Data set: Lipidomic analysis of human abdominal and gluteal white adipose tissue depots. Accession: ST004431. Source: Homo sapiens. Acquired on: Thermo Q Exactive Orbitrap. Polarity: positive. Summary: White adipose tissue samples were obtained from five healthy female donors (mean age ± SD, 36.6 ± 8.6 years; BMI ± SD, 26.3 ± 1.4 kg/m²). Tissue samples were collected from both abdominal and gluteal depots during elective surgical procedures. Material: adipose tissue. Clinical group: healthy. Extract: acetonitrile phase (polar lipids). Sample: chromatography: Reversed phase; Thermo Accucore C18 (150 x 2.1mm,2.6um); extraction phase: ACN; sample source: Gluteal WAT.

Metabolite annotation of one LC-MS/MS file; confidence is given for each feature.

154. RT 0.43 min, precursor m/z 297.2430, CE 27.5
**TALL (over 30%)** 57.071 [C4H9+]	67.055 [C5H7+]	69.071 [C5H9+]	71.086 [C5H11+]	81.071 [C6H9+]	83.086 [C6H11+]	90.977	95.086 [C7H11+]	96.965	107.086 [C8H11+]	109.102 [C8H13+]	121.102 [C9H13+]	123.117 [C9H15+]	135.117 [C10H15+]	166.917	279.232 [C18H31O2+ (loss of H2O)]
**MEDIUM (10 to 30%)** 135.081 [C9H11O+]	261.222 [C18H29O+ (loss of 2 H2O)]
ID: Ion formula C18H33O3+; adduct and structure open. (p = 1.00)

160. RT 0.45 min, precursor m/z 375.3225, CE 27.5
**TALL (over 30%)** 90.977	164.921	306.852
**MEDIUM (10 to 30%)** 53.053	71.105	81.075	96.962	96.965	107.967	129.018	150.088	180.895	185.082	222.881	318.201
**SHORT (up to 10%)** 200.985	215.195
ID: Unassigned.

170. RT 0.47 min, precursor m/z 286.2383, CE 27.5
**TALL (over 30%)** 96.965	251.201 [C16H27O2+ (loss of H2O + NH3)]
**MEDIUM (10 to 30%)** 57.071 [C4H9+]	71.086 [C5H11+]	80.949	81.071 [C6H9+]	83.086 [C6H11+]	95.086 [C7H11+]	107.086 [C8H11+]	123.117 [C9H15+]	141.128 [C9H17O+]	155.143 [C10H19O+]	164.921	166.917	215.180 [C16H23+ (loss of H9NO3)]	226.181 [C13H24NO2+ (loss of C3H8O)]	233.191 [C16H25O+ (loss of 2 H2O + NH3)]	269.212 [C16H29O3+ (loss of NH3)]
ID: Ion formula C16H32NO3+; adduct and structure open. (p = 0.99)

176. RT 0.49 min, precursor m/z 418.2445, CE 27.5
**TALL (over 30%)** 90.977	129.055 [C6H9O3+]	201.113 [C10H17O4+]
**MEDIUM (10 to 30%)** 89.060 [C4H9O2+]	96.963	111.045 [C6H7O2+]	133.086 [C6H13O3+]	135.117 [C10H15+]	147.066 [C6H11O4+]	183.102 [C10H15O3+]
**SHORT (up to 10%)** 57.984	101.060 [C5H9O2+]	152.901	164.921	171.102 [C9H15O3+]	220.935	305.666	365.076
ID: Ion formula C20H36NO8+; adduct and structure open. (p = 0.99)

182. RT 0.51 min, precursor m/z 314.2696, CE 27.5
**TALL (over 30%)** 57.071 [C4H9+]	81.071 [C6H9+]	83.086 [C6H11+]	85.102 [C6H13+]	90.056	91.055 [C7H7+]	92.058	95.086 [C7H11+]	96.963	96.966	109.102 [C8H13+]	121.102 [C9H13+]	141.128 [C9H17O+]	279.233 [C18H31O2+ (loss of H2O + NH3)]
**MEDIUM (10 to 30%)** 69.071 [C5H9+]	71.086 [C5H11+]	90.977	149.024
ID: Ion formula C18H36NO3+; adduct and structure open. (p = 1.00)

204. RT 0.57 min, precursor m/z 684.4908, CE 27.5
**TALL (over 30%)** 89.060 [C4H9O2+]	133.086 [C6H13O3+]	135.117 [C10H15+]
**MEDIUM (10 to 30%)** 69.071 [C5H9+]	83.086 [C6H11+]	107.086 [C8H11+]	121.102 [C9H13+]	149.133 [C11H17+]	177.113 [C8H17O4+]	191.180 [C14H23+]
**SHORT (up to 10%)** 95.086 [C7H11+]	96.965	107.071 [C4H11O3+]	109.102 [C8H13+]	149.118 [C7H17O3+]	195.123 [C8H19O5+]	239.150 [C10H23O6+]	283.176 [C12H27O7+]
ID: Best ion formula, uncertain: C34H70NO12+. (p = 0.70).
Ranked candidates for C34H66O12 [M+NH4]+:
0.35 CC(C)CC(C)(C#CC(C)(CC(C)C)OCCOCCOCCOCCOCCO)OCCOCCOCCOCCOCCO
0.65 something else

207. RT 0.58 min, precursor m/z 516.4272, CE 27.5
**TALL (over 30%)** 57.071 [C4H9+]	127.112 [C8H15O+]	327.254 [C19H35O4+]	355.285 [C21H39O4+]
**MEDIUM (10 to 30%)** 65.993	71.086 [C5H11+]	81.071 [C6H9+]	85.102 [C6H13+]	145.123 [C8H17O2+]	155.143 [C10H19O+]	294.879
**SHORT (up to 10%)** 65.995	80.949	95.086 [C7H11+]	96.962	96.965	164.921	173.154 [C10H21O2+]
ID: C29H58NO6+; most likely C29H54O6 as [M+NH4]+. No structure assigned. Likely class: Glycerolipids. (p = 0.97)

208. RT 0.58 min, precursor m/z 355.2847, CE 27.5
**TALL (over 30%)** 57.071 [C4H9+]	67.055 [C5H7+]	71.086 [C5H11+]	81.071 [C6H9+]	95.086 [C7H11+]	109.102 [C8H13+]	355.284 [C21H39O4+ (precursor)]
**MEDIUM (10 to 30%)** 69.071 [C5H9+]	82.946	83.086 [C6H11+]	85.102 [C6H13+]	90.977	96.963	97.102 [C7H13+]	103.076 [C5H11O2+]	127.112 [C8H15O+]	164.921
**SHORT (up to 10%)** 123.117 [C9H15+]
ID: Ion formula C21H39O4+; adduct and structure open. May be an in-source fragment. (p = 1.00)
